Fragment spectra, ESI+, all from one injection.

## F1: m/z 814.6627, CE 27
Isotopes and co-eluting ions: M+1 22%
(81.070 7) (C6H9+)
(95.085 8) (C7H11+)
(109.101 8) (C8H13+)
(121.100 5) (C9H13+)
(123.116 4) (C9H15+)
(149.131 5) (C11H17+)
(184.072 100) (C5H15NO4P+)
(197.080 44) (C10H13O4+)
(198.083 19)
What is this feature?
Level 4: C47H93NO7P+. Eluted at 852 s.

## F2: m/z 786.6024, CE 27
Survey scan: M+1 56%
(184.072 100) (C5H15NO4P+)
Which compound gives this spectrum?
The ion is C44H85NO8P+. Likely class: Glycerophospholipids. Confidence 1.00. Eluted at 852 s.

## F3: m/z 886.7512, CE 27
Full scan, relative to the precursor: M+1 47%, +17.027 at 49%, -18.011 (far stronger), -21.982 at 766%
(81.069 10) (C6H9+)
(83.085 6) (C6H11+)
(95.085 14) (C7H11+)
(109.100 7) (C8H13+)
(121.100 7) (C9H13+)
(123.116 6) (C9H15+)
(135.116 5) (C10H15+)
(263.235 7)
(337.271 9)
(339.287 11)
(575.500 7)
(588.495 5)
(599.499 70) (C37H68NaO4+)
(601.515 100)
(603.530 12)
(886.748 5) (C53H101NNaO7+ precursor)
Which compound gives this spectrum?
The ion is C53H101NNaO7+. Another ion of the same compound would help confirm this. Confidence 0.96. Eluted at 852 s.

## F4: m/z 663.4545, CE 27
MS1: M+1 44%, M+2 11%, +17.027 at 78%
(439.200 18) (C26H32O4P+)
(495.262 100) (C30H40O4P+)
(551.325 65) (C34H48O4P+)
(607.387 23) (C38H56O4P+ (loss of C4H8))
What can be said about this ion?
Neutral formula C42H63O4P ([M+H]+); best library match Tris(2,4-di-tert-butylphenyl)phosphate, SMILES CC(C)(C)c1ccc(OP(=O)(Oc2ccc(C(C)(C)C)cc2C(C)(C)C)Oc2ccc(C(C)(C)C)cc2C(C)(C)C)c(C(C)(C)C)c1. Compound class: Organic acids and derivatives > Organic phosphoric acids and derivatives. Eluted at 852 s.

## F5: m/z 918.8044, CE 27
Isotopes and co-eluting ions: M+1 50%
(81.070 17) (C6H9+)
(83.085 11) (C6H11+)
(95.085 23) (C7H11+)
(97.101 13) (C7H13+)
(109.101 17) (C8H13+)
(121.101 13) (C9H13+)
(123.116 9) (C9H15+)
(135.116 12) (C10H15+)
(245.225 9) (C18H29+)
(263.235 11) (C18H31O+)
(265.251 17) (C18H33O+)
(339.287 18) (C21H39O3+)
(477.391 14) (C30H53O4+)
(493.385 14)
(601.515 50) (C39H69O4+)
(602.519 10)
(603.530 99) (C39H71O4+)
(604.534 14)
(605.542 25) (C39H73O4+)
(617.509 23) (C39H69O5+)
(618.513 12)
(619.525 100) (C39H71O5+)
Best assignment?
C57H108NO7+; most likely C57H104O7 as [M+NH4]+. No structure assigned. Likely class: Glycerolipids. Confidence 0.97. Eluted at 853 s.

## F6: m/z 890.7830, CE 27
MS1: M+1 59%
(81.070 17) (C6H9+)
(83.085 8) (C6H11+)
(95.085 23) (C7H11+)
(97.101 8) (C7H13+)
(109.101 16) (C8H13+)
(121.101 9) (C9H13+)
(123.116 10) (C9H15+)
(135.116 11) (C10H15+)
(149.132 8) (C11H17+)
(163.147 7) (C12H19+)
(239.235 8) (C16H31O+)
(243.209 8) (C18H27+)
(261.220 17) (C18H29O+)
(265.251 9) (C18H33O+)
(279.230 19) (C18H31O2+)
(313.272 10) (C19H37O3+)
(575.500 45) (C37H67O4+)
(577.515 100) (C37H69O4+)
(591.495 44) (C37H67O5+)
(593.510 14) (C37H69O5+)
(599.500 17)
(617.510 69) (C39H69O5+)
Best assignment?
Best ion formula, uncertain: C55H104NO7+. Eluted at 854 s.

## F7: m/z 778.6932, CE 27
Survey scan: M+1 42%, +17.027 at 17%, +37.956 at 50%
(81.069 24) (C6H9+)
(95.085 37) (C7H11+)
(97.101 15) (C7H13+)
(109.101 28) (C8H13+)
(121.100 23) (C9H13+)
(123.116 18) (C9H15+)
(135.116 15) (C10H15+)
(285.241 19) (C17H33O3+)
(299.256 16) (C18H35O3+)
(311.256 12) (C19H35O3+)
(479.406 16) (C30H55O4+)
(481.422 100) (C30H57O4+)
(493.422 14) (C31H57O4+)
(505.422 59) (C32H57O4+)
(507.437 97) (C32H59O4+)
(519.438 46) (C33H59O4+)
(521.453 85) (C33H61O4+)
(533.453 57) (C34H61O4+)
(535.468 52) (C34H63O4+)
(547.469 42) (C35H63O4+)
(561.484 33) (C36H65O4+)
(575.500 55) (C37H67O4+)
Identity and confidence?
triacylglycerol; TG 45:2; C48H88O6; [M+NH4]+. Eluted at 855 s.

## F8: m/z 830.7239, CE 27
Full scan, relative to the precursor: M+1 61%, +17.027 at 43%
(81.069 10) (C6H9+)
(95.085 15) (C7H11+)
(97.101 5) (C7H13+)
(109.101 9) (C8H13+)
(121.100 8) (C9H13+)
(123.116 9) (C9H15+)
(135.116 6) (C10H15+)
(184.072 9)
(263.235 9) (C18H31O+)
(311.256 6) (C19H35O3+)
(337.271 9) (C21H37O3+)
(531.438 5) (C34H59O4+)
(533.453 100) (C34H61O4+)
(535.469 5) (C34H63O4+)
(547.468 4) (C35H63O4+)
(559.469 8) (C36H63O4+)
(561.484 8) (C36H65O4+)
(571.468 4) (C37H63O4+)
(573.484 29) (C37H65O4+)
(599.499 41) (C39H67O4+)
Identity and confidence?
Lipid: TG 49:4 (C52H92O6, [M+NH4]+). Only the total of carbons and double bonds is known. Eluted at 856 s.

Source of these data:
Source: Helicoverpa armigera
Acquired on: Thermo Fusion Tribrid Orbitrap
Method: positive mode
Time: mid response (12-24 h)
Material: whole larvae
Medium: artificial diet
Treatment: artificial diet (control)
Sample: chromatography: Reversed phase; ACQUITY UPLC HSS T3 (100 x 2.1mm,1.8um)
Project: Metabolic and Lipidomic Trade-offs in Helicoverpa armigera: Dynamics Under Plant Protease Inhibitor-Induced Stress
